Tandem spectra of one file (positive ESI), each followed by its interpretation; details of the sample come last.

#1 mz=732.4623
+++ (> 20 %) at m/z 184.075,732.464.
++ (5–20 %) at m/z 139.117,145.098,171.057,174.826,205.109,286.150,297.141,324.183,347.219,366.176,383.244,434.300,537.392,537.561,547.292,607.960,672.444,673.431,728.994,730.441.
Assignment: Level 4: C41H67NO8P+. tR 9.7 min.
Annotated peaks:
  184.075 C12H10NO+
  205.109 C12H15NO2+•
  324.183 C18H29O3P+•
  732.464 C41H67NO8P+ precursor

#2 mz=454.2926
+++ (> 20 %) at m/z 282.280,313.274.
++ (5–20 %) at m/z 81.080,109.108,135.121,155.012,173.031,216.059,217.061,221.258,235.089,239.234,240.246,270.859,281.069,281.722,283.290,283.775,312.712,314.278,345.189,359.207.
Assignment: The ion is C21H45NO7P+. Class: Glycerophospholipids. tR 6.8 min.
Annotated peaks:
  217.061 C9H14O4P+
  282.280 C18H36NO+ (C3H9O6P lost)
  313.274 C19H37O3+ (C2H8NO4P lost)

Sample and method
Source: Mus musculus
Instrument: maXis
This injection: health: healthy; method: extraction methanol-water (1:1); C18 positive ESI; genotype: specific pathogen free; extract: methanol-water (1:1); sex: female
Dataset: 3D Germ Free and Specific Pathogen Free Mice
Tags: mouse
